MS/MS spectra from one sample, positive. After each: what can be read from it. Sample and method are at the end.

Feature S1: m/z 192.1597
174.1491 | 100 [C9H20NO2+ (loss of H2O)]
144.1385 | 35 [C8H18NO+ (loss of CH4O2)]
160.1334 | 25 [C8H18NO2+ (loss of CH4O)]
118.0867 | 24 [C5H12NO2+ (loss of C4H10O)]
146.0602 | 20
86.0607 | 14 [C4H8NO+]
142.1230 | 8 [C8H16NO+ (loss of CH6O2)]
132.0481 | 7
104.0711 | 6 [C4H10NO2+ (loss of C5H12O)]
192.1593 | 4 [precursor]
105.0704 | 4
87.0447 | 3
-> Ion C9H22NO3+, likely [M+H]+ of C9H21NO3; structure open. Estimated probability 0.96. Observed at 1.5 min.
Chance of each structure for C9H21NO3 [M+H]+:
2-(hydroxymethyl)-2-(3-methylbutylamino)propane-1,3-diol, CC(C)CCNC(CO)(CO)CO (24%)
2-(hydroxymethyl)-2-(pentan-2-ylamino)propane-1,3-diol, CCCC(C)NC(CO)(CO)CO (19%)
2-(hydroxymethyl)-2-(2-methylbutylamino)propane-1,3-diol, CCC(C)CNC(CO)(CO)CO (9%)
4-(3-methylbutylamino)butane-1,2,3-triol, CC(C)CCNCC(O)C(O)CO (3%)
other (45%)

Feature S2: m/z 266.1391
266.1390 | 100 [precursor]
105.0704 | 78 [C8H9+]
248.1293 | 33 [C14H18NO3+ (loss of H2O)]
134.0967 | 23 [C9H12N+]
164.1073 | 3
97.0291 | 3
122.0967 | 3
146.0967 | 3
-> Composition C14H20NO4+; not identified further. Estimated probability 1.00. Observed at 1.5 min.

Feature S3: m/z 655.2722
148.0607 | 100 [C5H10NO4+]
138.0552 | 82 [C7H8NO2+]
162.0764 | 41 [C6H12NO4+]
126.0554 | 39 [C6H8NO2+]
329.1348 | 34 [C14H21N2O7+]
291.1197 | 31 [C11H19N2O7+]
301.1399 | 31 [C13H21N2O6+]
144.0658 | 27 [C6H10NO3+]
168.0660 | 27 [C8H10NO3+]
84.0451 | 27 [C4H6NO+]
180.0869 | 21 [C6H14NO5+]
476.1887 | 19 [C19H30N3O11+]
186.0765 | 19 [C8H12NO4+]
130.0503 | 14 [C5H8NO3+]
116.0712 | 14 [C5H10NO2+]
102.0557 | 11 [C4H8NO2+]
347.1447 | 9 [C14H23N2O8+]
287.1245 | 8 [C12H19N2O6+]
96.0453 | 6 [C5H6NO+]
188.0926 | 5 [C8H14NO4+]
98.0610 | 5 [C5H8NO+]
273.1102 | 4
655.2774 | 4
637.2535 | 4
258.0983 | 4
236.1298 | 3
269.1159 | 3
-> Ion C25H43N4O16+, likely [M+H]+ of C25H42N4O16; structure open. Likely class: Saccharolipids. Estimated probability 0.97. Observed at 1.6 min.

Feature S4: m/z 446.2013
266.1390 | 100 [C14H20NO4+]
248.1284 | 36 [C14H18NO3+]
428.1921 | 35 [C20H30NO9+ (loss of H2O)]
105.0704 | 20 [C8H9+]
410.1818 | 12 [C20H28NO8+ (loss of 2 H2O)]
134.0967 | 11 [C9H12N+]
85.0291 | 9 [C4H5O2+]
446.2041 | 6 [precursor]
97.0291 | 4 [C5H5O2+]
200.1072 | 3
127.0393 | 3
-> Composition C20H32NO10+; not identified further. Likely class: Organooxygen compounds. Estimated probability 1.00. Observed at 1.6 min.

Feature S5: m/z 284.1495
266.1389 | 100 [C14H20NO4+ (loss of H2O)]
105.0704 | 35 [C8H9+]
134.0967 | 23 [C9H12N+]
248.1284 | 15 [C14H18NO3+ (loss of 2 H2O)]
284.1496 | 11 [precursor]
122.0968 | 7 [C8H12N+]
200.1072 | 7 [C13H14NO+ (loss of CH8O4)]
-> Ion C14H22NO5+, likely [M+H]+ of C14H21NO5; structure open. Estimated probability 0.99. Observed at 1.8 min.

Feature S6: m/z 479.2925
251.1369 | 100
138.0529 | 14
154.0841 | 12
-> No confident match or formula. Observed at 2.1 min.

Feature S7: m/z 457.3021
116.0710 | 100 [C5H10NO2+]
229.1550 | 98 [C11H21N2O3+]
86.0971 | 38 [C5H12N+]
373.1357 | 5
-> Composition C22H41N4O6+; not identified further. Likely class: Carboxylic acids and derivatives. Estimated probability 0.99. Observed at 2.1 min.

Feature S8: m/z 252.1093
192.0881 | 100 [C8H10N5O+ (loss of C2H4O2)]
252.1090 | 63 [precursor]
220.0830 | 20 [C9H10N5O2+ (loss of CH4O)]
136.0619 | 3
-> Ion C10H14N5O3+, likely [M+H]+ of C10H13N5O3; structure open. Estimated probability 0.97. Observed at 2.2 min.
Chance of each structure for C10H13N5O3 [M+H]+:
COC(=O)C(C)Nc1nc2c(cnn2C)c(=O)[nH]1 (in silico) (12%)
other (88%)

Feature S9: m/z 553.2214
138.0552 | 100 [C7H8NO2+]
126.0553 | 95 [C6H8NO2+]
168.0658 | 77 [C8H10NO3+]
204.0870 | 57 [C8H14NO5+]
307.1656 | 43 [C16H23N2O4+]
224.0919 | 32 [C11H14NO4+]
186.0764 | 29 [C8H12NO4+]
150.0552 | 28 [C8H8NO2+]
109.0289 | 21 [C6H5O2+]
84.0450 | 20 [C4H6NO+]
116.0710 | 18 [C5H10NO2+]
144.0659 | 17 [C6H10NO3+]
355.1869 | 16 [C17H27N2O6+]
229.1550 | 15 [C11H21N2O3+]
332.1346 | 12 [C14H22NO8+]
517.2399 | 11
242.1026 | 11 [C11H16NO5+]
98.0606 | 10 [C5H8NO+]
337.1765 | 10 [C17H25N2O5+]
81.0342 | 10 [C5H5O+]
108.0448 | 9 [C6H6NO+]
164.1073 | 9 [C10H14NO+]
96.0450 | 7 [C5H6NO+]
86.0971 | 7 [C5H12N+]
230.1386 | 7 [C11H20NO4+]
144.0804 | 6 [C10H10N+]
294.0970 | 5 [C14H16NO6+]
127.0392 | 5 [C6H7O3+]
-> Ion C22H37N2O14+, likely [M+H]+ of C22H36N2O14; structure open. Likely class: Organooxygen compounds. Estimated probability 0.77. Observed at 2.2 min.
Chance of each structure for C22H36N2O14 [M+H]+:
COC(=O)C(C)OC1C(NC(C)=O)C(O)OC(COC(C)=O)C1OC1OC(CO)C(O)C(O)C1NC(C)=O (in silico) (15%)
other (85%)

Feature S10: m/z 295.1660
86.0971 | 100 [C5H12N+]
120.0812 | 29 [C8H10N+]
166.0865 | 21 [C9H12NO2+]
231.1131 | 15 [C13H15N2O2+ (loss of C2H8O2)]
277.1186 | 11
182.0815 | 9 [C9H12NO3+]
295.1653 | 9 [precursor]
84.0451 | 9 [C4H6NO+]
136.0760 | 5 [C8H10NO+]
165.0550 | 4
137.0461 | 4
-> Composition C15H23N2O4+; not identified further. Likely class: Carboxylic acids and derivatives. Estimated probability 1.00. Observed at 2.2 min.

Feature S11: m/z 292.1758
274.1654 | 100 [C13H24NO5+ (loss of H2O)]
238.1440 | 44 [C13H20NO3+ (loss of 3 H2O)]
256.1546 | 43 [C13H22NO4+ (loss of 2 H2O)]
292.1765 | 35 [precursor]
156.1386 | 34 [C9H18NO+]
187.1206 | 25
251.1367 | 22
160.1335 | 13 [C8H18NO2+]
214.1440 | 8 [C11H20NO3+ (loss of C2H6O3)]
86.0971 | 8 [C5H12N+]
220.1338 | 8 [C13H18NO2+ (loss of H8O4)]
100.1126 | 7 [C6H14N+]
84.0815 | 6 [C5H10N+]
86.0608 | 6 [C4H8NO+]
138.0529 | 6
81.0342 | 5 [C5H5O+]
143.0944 | 5
196.1337 | 5 [C11H18NO2+ (loss of C2H8O4)]
105.0705 | 4 [C8H9+]
154.0843 | 4
172.1333 | 4 [C9H18NO2+]
256.0978 | 4
142.1229 | 4
232.1547 | 4
116.0711 | 4
200.0922 | 4
221.0935 | 3
188.0708 | 3
-> Ion C13H26NO6+; neutral C13H25NO6, RDBE 2; structure open. Observed at 2.2 min.

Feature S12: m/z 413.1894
413.1899 | 100 [precursor]
251.1369 | 25 [C11H20N2NaO3+]
293.1475 | 20 [C13H22N2NaO4+]
377.1687 | 19
138.0529 | 13 [C5H9NNaO2+]
144.0811 | 13 [C10H10N+]
270.1314 | 12 [C11H21NNaO5+]
316.1370 | 12 [C12H23NNaO7+ (loss of C5H7NO)]
196.0948 | 11 [C8H15NNaO3+]
110.0719 | 4
154.0842 | 4 [C6H13NNaO2+]
143.0318 | 4 [C4H8NaO4+]
201.0598 | 4
234.1106 | 3 [C11H17NNaO3+]
96.0450 | 3 [C5H6NO+]
84.0816 | 3 [C5H10N+]
236.1260 | 3 [C11H19NNaO3+]
161.1077 | 3 [C10H13N2+]
116.0711 | 2 [C5H10NO2+]
359.1452 | 2
230.1384 | 2 [C11H20NO4+]
180.1000 | 2 [C8H15NNaO2+]
206.0794 | 2 [C9H13NNaO3+]
280.1153 | 2 [C12H19NNaO5+]
86.0970 | 2 [C5H12N+]
213.0049 | 2
298.1257 | 2 [C12H21NNaO6+]
395.1826 | 2
-> Ion C17H30N2NaO8+, likely [M+Na]+ of C17H30N2O8; structure open. Likely class: Carboxylic acids and derivatives. Estimated probability 0.97. Observed at 2.3 min.

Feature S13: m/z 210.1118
140.0345 | 100 [C6H6NO3+ (loss of C5H10)]
210.1128 | 44 [precursor]
120.0812 | 10 [C8H10N+ (loss of C3H6O3)]
112.0398 | 6 [C5H6NO2+ (loss of C6H10O)]
193.1339 | 5
192.1019 | 3
-> Ion C11H16NO3+, likely [M+H]+ of C11H15NO3; structure open. Likely class: Pyridines and derivatives. Estimated probability 0.98. Observed at 2.3 min.
Chance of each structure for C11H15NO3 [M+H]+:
CC(C)CCOC(=O)c1cccnc1O (in silico) (14%)
CCC(C)COC(=O)c1cccnc1O (in silico) (4%)
CC(C)C(C)OC(=O)c1cccnc1O (in silico) (3%)
other (79%)

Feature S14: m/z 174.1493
114.1282 | 100 [C7H16N+ (loss of C2H4O2)]
174.1492 | 55 [precursor]
114.0919 | 10 [C6H12NO+ (loss of C3H8O)]
146.0603 | 6
104.0712 | 3
156.1021 | 3
128.0709 | 3
-> Ion C9H20NO2+, likely [M+H]+ of C9H19NO2; structure open. Likely class: Carboxylic acids and derivatives. Estimated probability 0.97. Observed at 2.4 min.
Chance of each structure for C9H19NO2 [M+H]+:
3-(3-methylbutylamino)butanoic acid, CC(C)CCNC(C)CC(=O)O (13%)
3-(pentan-2-ylamino)butanoic acid, CCCC(C)NC(C)CC(=O)O (3%)
other (84%)

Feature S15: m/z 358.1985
116.0711 | 100 [C5H10NO2+]
86.0971 | 93 [C5H12N+]
215.1394 | 51 [C10H19N2O3+]
358.2007 | 46 [precursor]
243.1342 | 37 [C11H19N2O4+]
84.0814 | 18 [C5H10N+]
227.1028 | 17 [C10H15N2O4+]
182.0814 | 16 [C9H12NO3+]
341.1709 | 14 [C16H25N2O6+ (loss of NH3)]
129.1026 | 11 [C6H13N2O+]
102.0555 | 11 [C4H8NO2+]
110.0718 | 10 [C5H8N3+]
144.0813 | 9 [C10H10N+]
181.0973 | 9 [C9H13N2O2+]
84.0452 | 8 [C4H6NO+]
132.1024 | 8 [C6H14NO2+]
209.0918 | 8 [C10H13N2O3+]
310.1834 | 7
312.1938 | 7 [C15H26N3O4+ (loss of CH2O2)]
340.1901 | 7
197.1297 | 6 [C10H17N2O2+]
245.1131 | 6 [C10H17N2O5+]
150.0915 | 5 [C9H12NO+]
130.0866 | 5 [C6H12NO2+]
183.0764 | 4 [C8H11N2O3+]
165.0667 | 4
239.1753 | 4
229.1367 | 4
-> Ion C16H28N3O6+, likely [M+H]+ of C16H27N3O6; structure open. Likely class: Carboxylic acids and derivatives. Estimated probability 0.95. Observed at 2.4 min.
Chance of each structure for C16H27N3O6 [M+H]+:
Glu-Ile-Pro, CCC(C)C(NC(=O)C(N)CCC(=O)O)C(=O)N1CCCC1C(=O)O (5%)
Glu-Leu-Pro, CC(C)CC(NC(=O)C(N)CCC(=O)O)C(=O)N1CCCC1C(=O)O (5%)
Ile-Glu-Pro, CCC(C)C(N)C(=O)NC(CCC(=O)O)C(=O)N1CCCC1C(=O)O (4%)
Leu-Glu-Pro, CC(C)CC(N)C(=O)NC(CCC(=O)O)C(=O)N1CCCC1C(=O)O (4%)
other (82%)

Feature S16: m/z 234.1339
90.0556 | 100 [C3H8NO2+]
216.1595 | 51
234.1328 | 44 [precursor]
198.1128 | 44 [C10H16NO3+ (loss of 2 H2O)]
216.1240 | 35 [C10H18NO4+ (loss of H2O)]
109.0653 | 19 [C7H9O+]
138.0916 | 19 [C8H12NO+ (loss of C2H8O4)]
170.1178 | 14 [C9H16NO2+ (loss of CH2O2 + H2O)]
116.0347 | 13 [C4H6NO3+]
116.0710 | 12 [C5H10NO2+]
81.0706 | 10 [C6H9+]
86.0971 | 8 [C5H12N+]
98.0242 | 8 [C4H4NO2+]
99.0810 | 8 [C6H11O+]
110.0717 | 6
145.0850 | 6
174.1492 | 5
156.1022 | 5 [C8H14NO2+ (loss of C2H6O3)]
102.0919 | 5 [C5H12NO+]
83.0862 | 4 [C6H11+]
180.1022 | 4 [C10H14NO2+ (loss of 3 H2O)]
84.0815 | 4 [C5H10N+]
195.0879 | 4
88.1127 | 4
221.1033 | 3
105.0703 | 3
136.0620 | 3
198.1494 | 3
-> Ion C10H20NO5+, likely [M+H]+ of C10H19NO5; structure open. Estimated probability 0.99. Observed at 2.5 min.
Chance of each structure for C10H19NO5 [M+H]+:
CC(O)C(C)(C)C(O)C(=O)NCCC(=O)O (35%)
other (65%)

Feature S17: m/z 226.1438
105.0704 | 100 [C8H9+]
208.1334 | 72 [C12H18NO2+ (loss of H2O)]
178.1228 | 22 [C11H16NO+ (loss of CH4O2)]
194.1178 | 16 [C11H16NO2+ (loss of CH4O)]
176.1073 | 4 [C11H14NO+ (loss of CH6O2)]
134.0967 | 4
146.0966 | 3
126.0552 | 3
-> Ion C12H20NO3+, likely [M+H]+ of C12H19NO3; structure open. Likely class: Benzene and substituted derivatives. Estimated probability 0.99. Observed at 2.6 min.

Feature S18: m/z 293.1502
144.0809 | 100 [C10H10N+]
185.1075 | 30 [C12H13N2+]
275.1391 | 17 [C15H19N2O3+ (loss of H2O)]
258.1127 | 14 [C15H16NO3+ (loss of H2O + NH3)]
246.1126 | 13 [C14H16NO3+ (loss of CH5NO)]
293.1499 | 13 [precursor]
156.0810 | 6 [C11H10N+]
275.1683 | 4
257.1284 | 3
-> Tentative composition C15H21N2O4+. Estimated probability 0.81. Observed at 2.8 min.

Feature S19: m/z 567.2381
138.0552 | 100 [C7H8NO2+]
126.0553 | 83 [C6H8NO2+]
168.0658 | 68 [C8H10NO3+]
204.0870 | 48 [C8H14NO5+]
238.1077 | 28 [C12H16NO4+]
186.0764 | 27 [C8H12NO4+]
150.0552 | 23 [C8H8NO2+]
84.0451 | 18
109.0289 | 18
144.0658 | 16 [C6H10NO3+]
346.1505 | 10 [C15H24NO8+]
98.0607 | 9
108.0449 | 7
81.0342 | 7
256.1181 | 7 [C12H18NO5+]
96.0450 | 6
294.0976 | 4 [C14H16NO6+]
360.1887 | 3
-> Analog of (NAG)(DAM)-None (CC(=O)NC1C(OC2C(COC(C)=O)OC(O)C(NC(C)=O)C2OC(C)C(=O)O)OC(CO)C(O)C1O); mass difference +28.0313, +C2H4. So [M+H]+ of C23H38N2O14. Treat the relationship as a lead only. Observed at 2.8 min.

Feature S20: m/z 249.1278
150.0585 | 100 [C5H12NO2S+ (loss of C5H9NO)]
162.0552 | 62
208.0607 | 34
249.1259 | 33 [precursor]
133.0320 | 20 [C5H9O2S+]
104.0534 | 17 [C4H10NS+]
188.0709 | 13
213.1125 | 11
155.1181 | 9 [C8H15N2O+ (loss of C2H6O2S)]
146.0602 | 8
86.0971 | 7 [C5H12N+]
159.0917 | 7 [C10H11N2+ (loss of H10O3S)]
153.0913 | 7 [C9H13O2+ (loss of CH8N2OS)]
203.1223 | 6 [C9H19N2OS+ (loss of CH2O2)]
195.1015 | 5
203.0814 | 4
201.1240 | 4 [C9H17N2O3+ (loss of CH4S)]
171.1014 | 4 [C9H15O3+ (loss of CH6N2S)]
177.0916 | 4
185.0714 | 4
231.1130 | 4
135.0806 | 4
-> Ion C10H21N2O3S+, likely [M+H]+ of C10H20N2O3S; structure open. Likely class: Carboxylic acids and derivatives. Estimated probability 0.99. Observed at 2.8 min.

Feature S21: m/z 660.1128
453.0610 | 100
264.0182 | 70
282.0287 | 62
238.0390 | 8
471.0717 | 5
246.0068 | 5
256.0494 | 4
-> Not annotated. Observed at 2.8 min.

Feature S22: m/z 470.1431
295.0942 | 100
341.0996 | 23 [C15H13N6O4+]
313.1046 | 20
176.0569 | 18 [C7H6N5O+]
120.0448 | 13 [C7H6NO+]
174.1492 | 8
239.1505 | 4
116.0710 | 3
-> Ion C20H20N7O7+, likely [M+H]+ of C20H19N7O7; structure open. Likely class: Carboxylic acids and derivatives. Estimated probability 0.97. Observed at 2.9 min.
Chance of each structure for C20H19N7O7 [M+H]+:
N=c1nc(O)c2nc(CN(C=O)c3ccc(C(=O)NC(CCC(=O)O)C(=O)O)cc3)cnc2[nH]1 (45%)
other (55%)

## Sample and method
Species: Mus musculus
Acquired on: Q Exactive
Preparation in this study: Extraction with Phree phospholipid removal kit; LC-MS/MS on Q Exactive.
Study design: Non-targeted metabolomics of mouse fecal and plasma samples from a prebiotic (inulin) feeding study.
Treatment: inulin prebiotic
Extract: Phree phospholipid removal kit
Material: feces
Data set: Plasma and Fecal Samples
Repository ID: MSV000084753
